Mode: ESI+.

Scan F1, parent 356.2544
Main peaks (15-100%): m/z 98.096 [C6H12N+] 114.091 [C6H12NO+] 198.149 [C11H20NO2+ (C7H14N2O2 lost)] 226.144 [C12H20NO3+ (C6H14N2O lost)] 241.155 [C12H21N2O3+ (C6H13NO lost)] 321.133 339.144 356.254 [C18H34N3O4+ precursor]
Other peaks (0-15%): m/z 81.070 [C6H9+] 96.081 [C6H10N+] 97.065 99.080 [C6H11O+] 109.065 116.107 [C6H14NO+] 128.071 [C6H10NO2+] 131.118 [C6H15N2O+] 194.117 206.118 212.128 [C11H18NO3+ (C7H16N2O lost)] 224.128 [C12H18NO3+ (C6H16N2O lost)] 229.122 257.117 275.128 303.122 303.158 321.172 338.241 339.190
Result: Likely formula C18H33N3O4 ([M+H]+, ion C18H34N3O4+). tR 232 s.

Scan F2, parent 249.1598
Main peaks (15-100%): m/z 176.107 [C11H14NO+ (C3H7NO lost)] 204.138 [C13H18NO+ (CH3NO lost)] 249.160 [C14H21N2O2+ precursor]
Other peaks (0-15%): m/z 105.070 [C8H9+ (C6H12N2O2 lost)] 107.085 [C8H11+ (C6H10N2O2 lost)] 119.086 [C9H11+ (C5H10N2O2 lost)] 133.101 [C10H13+ (C4H8N2O2 lost)] 147.117 [C11H15+ (C3H6N2O2 lost)] 148.112 [C10H14N+ (C4H7NO2 lost)] 150.127 [C10H16N+ (C4H5NO2 lost)] 159.117 [C12H15+ (C2H6N2O2 lost)] 161.096 [C11H13O+ (C3H8N2O lost)] 161.132 [C12H17+ (C2H4N2O2 lost)] 175.111 [C12H15O+ (C2H6N2O lost)] 177.115 178.122 [C11H16NO+ (C3H5NO lost)] 187.111 [C13H15O+ (CH6N2O lost)] 188.107 [C12H14NO+ (C2H7NO lost)] 189.127 [C13H17O+ (CH4N2O lost)] 190.086 [C11H12NO2+ (C3H9N lost)] 193.133 [C11H17N2O+ (C3H4O lost)] 204.102 [C12H14NO2+ (C2H7N lost)] 206.153 [C13H20NO+ (HNCO lost)] 221.165 [C13H21N2O+ (CO lost)] 231.113 231.151 232.097 232.133 [C14H18NO2+ (NH3 lost)]
Result: The ion is C14H21N2O2+. tR 233 s.

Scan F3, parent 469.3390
Main peaks (15-100%): m/z 100.112 [C6H14N+] 207.149 [C12H19N2O+] 210.149 [C12H20NO2+] 324.264 [C18H34N3O2+ (C6H11NO3 lost)] 433.317 [C24H41N4O3+ (2 H2O lost)] 451.328 [C24H43N4O4+ (H2O lost)] 469.339 [C24H45N4O5+ precursor]
Other peaks (0-15%): m/z 81.070 [C6H9+] 98.097 [C6H12N+] 111.044 128.070 [C6H10NO2+] 139.087 182.154 [C11H20NO+] 208.133 [C12H18NO2+] 209.165 [C12H21N2O+] 224.176 225.160 226.144 [C12H20NO3+] 226.192 227.176 334.212 336.229 [C18H30N3O3+ (C6H15NO2 lost)]
Result: Likely formula C24H44N4O5 ([M+H]+, ion C24H45N4O5+). Class: Lactams. tR 235 s.

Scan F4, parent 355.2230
Main peaks (15-100%): m/z 97.065 [C6H9O+] 111.044 [C6H7O2+] 114.092 [C6H12NO+] 128.071 [C6H10NO2+] 182.154 [C11H20NO+ (C7H11NO4 lost)] 210.149 [C12H20NO2+ (C6H11NO3 lost)] 224.129 [C12H18NO3+ (C6H13NO2 lost)] 228.159 [C12H22NO3+ (C6H9NO2 lost)] 337.212 [C18H29N2O4+ (H2O lost)] 338.164 355.228
Other peaks (0-15%): m/z 79.055 [C6H7+] 100.076 [C5H10NO+] 100.112 [C6H14N+] 107.086 [C8H11+] 109.065 [C7H9O+] 175.076 [C11H11O2+ (C7H20N2O3 lost)] 185.132 [C14H17+ (C4H14N2O5 lost)] 217.085 226.144 [C12H20NO3+ (C6H11NO2 lost)] 259.098 273.149 [C17H21O3+ (CH10N2O2 lost)] 302.146 319.121 319.155 320.153 337.127 337.167
Result: Ion formula probably C18H31N2O5+. tR 238 s.

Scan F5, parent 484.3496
Main peaks (15-100%): m/z 100.112 [C6H14N+] 114.091 [C6H12NO+] 182.154 [C11H20NO+] 210.149 [C12H20NO2+] 241.155 [C12H21N2O3+] 337.212 [C18H29N2O4+ (C6H17N3O lost)] 354.240 357.286 [C18H37N4O3+ (C6H9NO2 lost)] 467.323 [C24H43N4O5+ (NH3 lost)] 484.349 [C24H46N5O5+ precursor]
Other peaks (0-15%): m/z 83.086 96.081 [C6H10N+] 100.076 111.044 [C6H7O2+] 128.071 [C6H10NO2+] 131.118 [C6H15N2O+] 140.070 [C7H10NO2+] 206.118 [C12H16NO2+] 209.165 [C12H21N2O+] 223.144 224.128 [C12H18NO3+] 227.175 [C12H23N2O2+] 228.160 [C12H22NO3+] 244.202 [C12H26N3O2+] 336.227 [C18H30N3O3+ (C6H16N2O2 lost)] 340.260 [C18H34N3O3+ (C6H12N2O2 lost)] 449.312 [C24H41N4O4+ (H2O + NH3 lost)] 466.340 [C24H44N5O4+ (H2O lost)]
Result: Likely formula C24H45N5O5 ([M+H]+, ion C24H46N5O5+). tR 238 s.

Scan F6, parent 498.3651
Main peaks (15-100%): m/z 100.112 [C6H14N+] 209.165 [C12H21N2O+] 210.149 [C12H20NO2+] 498.365 [C25H48N5O5+ precursor]
Other peaks (0-15%): m/z 83.086 [C6H11+] 107.116 117.138 128.071 [C6H10NO2+] 140.071 [C7H10NO2+] 145.065 [C10H9O+] 161.097 182.153 [C11H20NO+] 227.176 [C12H23N2O2+] 233.010 244.201 [C12H26N3O2+] 255.170 [C13H23N2O3+] 272.197 [C13H26N3O3+] 326.282 336.228 337.212 [C18H29N2O4+ (C7H19N3O lost)] 354.240 392.931 435.331 445.190 453.343 [C24H45N4O4+ (CH3NO lost)] 470.370 [C24H48N5O4+ (CO lost)] 480.354 [C25H46N5O4+ (H2O lost)]
Result: Likely formula C25H47N5O5 ([M+H]+, ion C25H48N5O5+). tR 239 s.

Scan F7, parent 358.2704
Main peaks (15-100%): m/z 83.086 [C6H11+] 86.097 [C5H12N+] 128.070 [C6H10NO2+] 128.107 [C7H14NO+] 168.138 [C10H18NO+ (C8H18N2O3 lost)] 196.133 [C11H18NO2+ (C7H18N2O2 lost)] 214.144 [C11H20NO3+ (C7H16N2O lost)] 255.170 [C13H23N2O3+ (C5H13NO lost)] 305.138 323.149 358.271 [C18H36N3O4+ precursor]
Other peaks (0-15%): m/z 87.081 [C5H11O+] 100.112 [C6H14N+] 104.107 [C5H14NO+] 111.044 [C6H7O2+] 145.133 [C7H17N2O+] 186.149 [C10H20NO2+ (C8H16N2O2 lost)] 277.144 287.128 290.196 305.171 323.112 323.184 330.275 [C17H36N3O3+ (CO lost)] 340.161 340.260 [C18H34N3O3+ (H2O lost)] 341.119 341.158
Result: Ion formula probably C18H36N3O4+. tR 241 s.

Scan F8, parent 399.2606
Main peaks (15-100%): m/z 128.071 [C6H10NO2+] 182.154 [C11H20NO+] 210.149 [C12H20NO2+ (C7H15N3O3 lost)] 337.212 [C18H29N2O4+ (CH6N2O lost)] 354.239 [C18H32N3O4+ (CH3NO lost)] 382.233 [C19H32N3O5+ (NH3 lost)]
Other peaks (0-15%): m/z 83.086 100.076 [C5H10NO+] 100.112 [C6H14N+] 111.044 [C6H7O2+] 112.076 140.071 [C7H10NO2+] 209.165 [C12H21N2O+ (C7H14N2O4 lost)] 227.175 [C12H23N2O2+ (C7H12N2O3 lost)] 228.160 [C12H22NO3+ (C7H13N3O2 lost)] 244.202 255.170 [C13H23N2O3+ (C6H12N2O2 lost)] 272.197 [C13H26N3O3+ (C6H9NO2 lost)] 336.228 399.260 [C19H35N4O5+ precursor]
Result: Likely formula C19H34N4O5 ([M+H]+, ion C19H35N4O5+). Class: Carboxylic acids and derivatives. tR 241 s.

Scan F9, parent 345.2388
Main peaks (15-100%): m/z 86.097 [C5H12N+] 114.091 [C6H12NO+] 196.133 [C11H18NO2+ (C6H15NO3 lost)] 214.144 [C11H20NO3+ (C6H13NO2 lost)] 327.228 [C17H31N2O4+ (H2O lost)] 345.239 [C17H33N2O5+ precursor]
Other peaks (0-15%): m/z 87.081 96.081 100.076 104.107 111.044 [C6H7O2+] 128.071 [C6H10NO2+] 132.102 140.071 168.138 [C10H18NO+ (C7H15NO4 lost)] 186.149 [C10H20NO2+ (C7H13NO3 lost)] 195.149 [C11H19N2O+ (C6H14O4 lost)] 224.128 242.139 [C12H20NO4+ (C5H13NO lost)] 309.217
Result: The ion is C17H33N2O5+. Class: Fatty Acyls. tR 243 s.

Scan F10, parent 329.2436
Main peaks (15-100%): m/z 86.097 [C5H12N+] 98.096 [C6H12N+] 100.076 [C5H10NO+] 168.138 [C10H18NO+ (C7H15NO3 lost)] 196.133 [C11H18NO2+ (C6H15NO2 lost)] 198.149 [C11H20NO2+ (C6H13NO2 lost)] 214.144 [C11H20NO3+ (C6H13NO lost)] 226.144 [C12H20NO3+ (C5H13NO lost)] 311.232 [C17H31N2O3+ (H2O lost)] 329.243 [C17H33N2O4+ precursor]
Other peaks (0-15%): m/z 81.070 [C6H9+] 85.065 87.081 [C5H11O+] 99.080 [C6H11O+] 104.107 111.044 [C6H7O2+] 112.075 114.091 [C6H12NO+] 116.107 [C6H14NO+] 125.096 128.070 [C6H10NO2+] 140.070 [C7H10NO2+ (C10H23NO2 lost)] 167.107 [C10H15O2+ (C7H18N2O2 lost)] 186.149 [C10H20NO2+ (C7H13NO2 lost)] 208.134 228.123 245.149 294.170
Result: Likely formula C17H32N2O4 ([M+H]+, ion C17H33N2O4+). Class: Fatty Acyls. tR 243 s.

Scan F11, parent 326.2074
Main peaks (15-100%): m/z 83.086 [C6H11+] 100.039 [C4H6NO2+] 182.118 [C10H16NO2+ (C6H12N2O2 lost)] 199.144 [C10H19N2O2+ (C6H9NO2 lost)] 281.186 [C15H25N2O3+ (CH3NO lost)] 309.180 [C16H25N2O4+ (NH3 lost)] 326.205 [C16H28N3O4+ precursor]
Other peaks (0-15%): m/z 100.076 [C5H10NO+] 111.044 [C6H7O2+] 128.071 [C6H10NO2+ (C10H18N2O2 lost)] 265.191 291.122 309.140
Result: The ion is C16H28N3O4+. Class: Carboxylic acids and derivatives. tR 243 s.

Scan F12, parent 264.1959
Main peaks (15-100%): m/z 121.101 [C9H13+ (C7H13NO2 lost)] 264.196 [C16H26NO2+ precursor]
Other peaks (0-15%): m/z 98.096 [C6H12N+ (C10H14O2 lost)] 100.075 105.070 107.085 [C8H11+ (C8H15NO2 lost)] 110.060 119.086 123.117 [C9H15+ (C7H11NO2 lost)] 124.112 [C8H14N+ (C8H12O2 lost)] 149.096 [C10H13O+ (C6H13NO lost)] 167.107 [C10H15O2+ (C6H11N lost)] 204.102 218.118 218.191 219.116 220.133 220.206 [C15H26N+ (CO2 lost)] 236.128 246.114 246.148 246.185 [C16H24NO+ (H2O lost)]
Result: The ion is C16H26NO2+. tR 244 s.

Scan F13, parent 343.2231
Main peaks (15-100%): m/z 84.081 [C5H10N+] 100.076 [C5H10NO+] 114.091 [C6H12NO+] 198.149 [C11H20NO2+ (C6H11NO3 lost)] 214.144 [C11H20NO3+ (C6H11NO2 lost)] 226.143 [C12H20NO3+ (C5H11NO2 lost)] 242.139 [C12H20NO4+ (C5H11NO lost)]
Other peaks (0-15%): m/z 81.070 86.096 [C5H12N+] 96.081 98.096 [C6H12N+] 99.080 [C6H11O+] 101.060 111.044 [C6H7O2+] 112.076 [C6H10NO+] 115.075 [C6H11O2+] 116.107 [C6H14NO+] 168.138 [C10H18NO+ (C7H13NO4 lost)] 180.138 184.133 196.133 [C11H18NO2+ (C6H13NO3 lost)] 224.128 [C12H18NO3+ (C5H13NO2 lost)] 228.123 [C11H18NO4+ (C6H13NO lost)] 325.212 [C17H29N2O4+ (H2O lost)] 326.127
Result: Likely formula C17H30N2O5 ([M+H]+, ion C17H31N2O5+). tR 244 s.

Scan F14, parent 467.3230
Main peaks (15-100%): m/z 96.081 [C6H10N+] 97.065 [C6H9O+] 210.149 [C12H20NO2+] 337.212 [C18H29N2O4+ (C6H14N2O lost)] 354.239 [C18H32N3O4+ (C6H11NO lost)] 449.312 [C24H41N4O4+ (H2O lost)] 467.324 [C24H43N4O5+ precursor]
Other peaks (0-15%): m/z 98.096 100.076 100.112 [C6H14N+] 111.044 128.071 [C6H10NO2+] 182.154 [C11H20NO+] 196.133 209.165 [C12H21N2O+] 223.144 224.128 226.144 227.175 [C12H23N2O2+] 228.160 [C12H22NO3+] 244.202 336.228 [C18H30N3O3+ (C6H13NO2 lost)] 353.254
Result: Likely formula C24H42N4O5 ([M+H]+, ion C24H43N4O5+). Class: Lactams. tR 245 s.

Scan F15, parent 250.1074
Main peaks (15-100%): m/z 147.081 [C10H11O+ (C3H5NO3 lost)] 173.060 [C11H9O2+ (C2H7NO2 lost)] 191.070 [C11H11O3+ (C2H5NO lost)] 208.096 [C11H14NO3+ (C2H2O lost)] 232.097 [C13H14NO3+ (H2O lost)] 232.133 250.105 [C13H16NO4+ precursor]
Other peaks (0-15%): m/z 86.060 [C4H8NO+ (C9H8O3 lost)] 91.054 [C7H7+ (C6H9NO4 lost)] 119.085 [C9H11+ (C4H5NO4 lost)] 137.072 143.032 145.065 [C10H9O+ (C3H7NO3 lost)] 162.091 [C10H12NO+ (C3H4O3 lost)] 174.091 [C11H12NO+ (C2H4O3 lost)] 190.086 [C11H12NO2+ (C2H4O2 lost)] 190.123 204.115 204.138 205.106 208.130 232.169
Result: Likely formula C13H15NO4 ([M+H]+, ion C13H16NO4+). tR 246 s.

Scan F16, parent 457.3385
Main peaks (15-100%): m/z 86.096 [C5H12N+] 100.112 [C6H14N+] 128.071 [C6H10NO2+] 182.154 [C11H20NO+] 196.133 [C11H18NO2+] 209.165 [C12H21N2O+] 210.149 [C12H20NO2+] 214.144 [C11H20NO3+] 227.175 [C12H23N2O2+] 244.202 [C12H26N3O2+] 330.275 [C17H36N3O3+ (C6H9NO2 lost)] 337.212 354.239 [C18H32N3O4+ (C5H13NO lost)] 422.301 [C23H40N3O4+ (H2O + NH3 lost)] 440.312 [C23H42N3O5+ (NH3 lost)] 457.338 [C23H45N4O5+ precursor]
Other peaks (0-15%): m/z 87.080 100.076 [C5H10NO+] 111.044 [C6H7O2+] 112.076 [C6H10NO+] 140.070 [C7H10NO2+] 168.138 [C10H18NO+] 186.149 [C10H20NO2+] 226.191 228.160 [C12H22NO3+] 313.248 [C17H33N2O3+ (C6H12N2O2 lost)] 336.228 439.328 [C23H43N4O4+ (H2O lost)]
Result: Likely formula C23H44N4O5 ([M+H]+, ion C23H45N4O5+). tR 248 s.

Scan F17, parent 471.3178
Main peaks (15-100%): m/z 100.076 [C5H10NO+] 100.112 [C6H14N+] 182.154 [C11H20NO+] 210.149 [C12H20NO2+] 244.202 [C12H26N3O2+] 337.212 [C18H29N2O4+ (C5H14N2O2 lost)] 354.239 [C18H32N3O4+ (C5H11NO2 lost)] 355.223 [C18H31N2O5+ (C5H12N2O lost)] 471.318 [C23H43N4O6+ precursor]
Other peaks (0-15%): m/z 83.086 101.060 111.044 [C6H7O2+] 112.076 128.071 [C6H10NO2+] 140.071 [C7H10NO2+] 192.102 [C11H14NO2+] 192.137 209.165 [C12H21N2O+] 227.175 [C12H23N2O2+] 228.124 228.159 [C12H22NO3+] 326.243 327.227 [C17H31N2O4+ (C6H12N2O2 lost)] 336.228 [C18H30N3O3+ (C5H13NO3 lost)] 344.254 [C17H34N3O4+ (C6H9NO2 lost)] 436.278 453.307 [C23H41N4O5+ (H2O lost)] 454.291 [C23H40N3O6+ (NH3 lost)]
Result: Likely formula C23H42N4O6 ([M+H]+, ion C23H43N4O6+). tR 248 s.

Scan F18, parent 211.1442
Main peaks (15-100%): m/z 84.081 [C5H10N+ (C6H9NO2 lost)] 128.070 [C6H10NO2+ (C5H9N lost)] 166.123 [C10H16NO+ (CH3NO lost)] 194.117 [C11H16NO2+ (NH3 lost)]
Other peaks (0-15%): m/z 100.076 [C5H10NO+ (C6H9NO lost)] 110.060 [C6H8NO+ (C5H11NO lost)] 111.044 [C6H7O2+ (C5H12N2 lost)] 152.107 211.144 [C11H19N2O2+ precursor]
Result: Likely formula C11H18N2O2 ([M+H]+, ion C11H19N2O2+). tR 249 s.

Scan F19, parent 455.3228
Main peaks (15-100%): m/z 84.081 [C5H10N+] 98.096 [C6H12N+] 128.071 [C6H10NO2+] 182.154 [C11H20NO+] 210.149 [C12H20NO2+] 214.144 [C11H20NO3+] 227.175 [C12H23N2O2+] 337.212 [C18H29N2O4+ (C5H14N2O lost)] 354.239 [C18H32N3O4+ (C5H11NO lost)]
Other peaks (0-15%): m/z 85.065 86.097 100.076 [C5H10NO+] 100.112 [C6H14N+] 111.044 [C6H7O2+] 112.076 140.071 [C7H10NO2+] 194.118 [C11H16NO2+] 196.133 [C11H18NO2+] 208.134 209.164 [C12H21N2O+] 225.160 [C12H21N2O2+] 228.159 [C12H22NO3+] 244.202 [C12H26N3O2+] 311.233 [C17H31N2O3+ (C6H12N2O2 lost)] 336.229 [C18H30N3O3+ (C5H13NO2 lost)] 371.265 [C18H35N4O4+ (C5H8O lost)] 437.314 [C23H41N4O4+ (H2O lost)]
Result: Likely formula C23H42N4O5 ([M+H]+, ion C23H43N4O5+). tR 249 s.

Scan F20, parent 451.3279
Main peaks (15-100%): m/z 98.096 [C6H12N+] 182.154 [C11H20NO+] 210.149 [C12H20NO2+] 227.176 [C12H23N2O2+] 337.212 [C18H29N2O4+ (C6H14N2 lost)] 354.239 [C18H32N3O4+ (C6H11N lost)] 451.328 [C24H43N4O4+ precursor]
Other peaks (0-15%): m/z 100.112 [C6H14N+] 111.044 [C6H7O2+] 128.070 [C6H10NO2+] 140.071 [C7H10NO2+] 207.149 [C12H19N2O+] 208.134 [C12H18NO2+] 209.165 [C12H21N2O+] 228.159 [C12H22NO3+] 293.223 336.228 [C18H30N3O3+ (C6H13NO lost)] 433.318 [C24H41N4O3+ (H2O lost)]
Result: Likely formula C24H42N4O4 ([M+H]+, ion C24H43N4O4+). Class: Lactams. tR 250 s.
Ranked candidates for C24H42N4O4 [M+H]+: O=C1CCCCC(=O)NCCCCCCNC(=O)CCCCC(=O)NCCCCC=CN1 (in silico) 0.15 | not listed 0.85

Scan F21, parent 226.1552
Main peaks (15-100%): m/z 226.155 [C11H20N3O2+ precursor]
Other peaks (0-15%): m/z 81.070 [C6H9+ (C5H11N3O2 lost)] 84.960 93.070 [C7H9+ (C4H11N3O2 lost)] 98.096 [C6H12N+ (C5H8N2O2 lost)] 112.112 [C7H14N+ (C4H6N2O2 lost)] 121.101 [C9H13+ (C2H7N3O2 lost)] 149.096 [C10H13O+ (CH7N3O lost)] 150.127 [C10H16N+ (CH4N2O2 lost)] 162.007 180.138 198.149 198.167 208.134 208.170 209.129 [C11H17N2O2+ (NH3 lost)] 209.177
Result: The ion is best explained as C11H20N3O2+. tR 250 s.

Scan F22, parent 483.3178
Main peaks (15-100%): m/z 100.112 [C6H14N+] 112.075 [C6H10NO+] 128.070 [C6H10NO2+] 182.154 [C11H20NO+] 210.149 [C12H20NO2+] 240.123 [C12H18NO4+] 244.202 [C12H26N3O2+] 337.212 [C18H29N2O4+ (C6H14N2O2 lost)] 339.227 [C18H31N2O4+ (C6H12N2O2 lost)] 356.254 [C18H34N3O4+ (C6H9NO2 lost)] 466.291 [C24H40N3O6+ (NH3 lost)] 483.319 [C24H43N4O6+ precursor]
Other peaks (0-15%): m/z 95.049 98.096 [C6H12N+] 100.075 [C5H10NO+] 111.044 [C6H7O2+] 114.091 [C6H12NO+] 140.071 [C7H10NO2+] 209.165 [C12H21N2O+] 222.112 [C12H16NO3+] 225.159 [C12H21N2O2+] 227.176 [C12H23N2O2+] 228.160 [C12H22NO3+] 241.154 259.164 336.230 354.238 [C18H32N3O4+ (C6H11NO2 lost)] 465.307 [C24H41N4O5+ (H2O lost)]
Result: Likely formula C24H42N4O6 ([M+H]+, ion C24H43N4O6+). tR 251 s.

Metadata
Source given for the study: environmental samples
Mass spectrometer: Q Exactive
Study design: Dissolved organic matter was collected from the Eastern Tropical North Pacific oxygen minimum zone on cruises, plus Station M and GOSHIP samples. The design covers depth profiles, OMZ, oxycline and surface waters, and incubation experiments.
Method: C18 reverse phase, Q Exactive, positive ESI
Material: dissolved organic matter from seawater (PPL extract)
Extract: solid phase extraction (PPL), methanol
Data set: Lab ETNP 2017 and 2018
Tags: DOM, marine metabolomes
MassIVE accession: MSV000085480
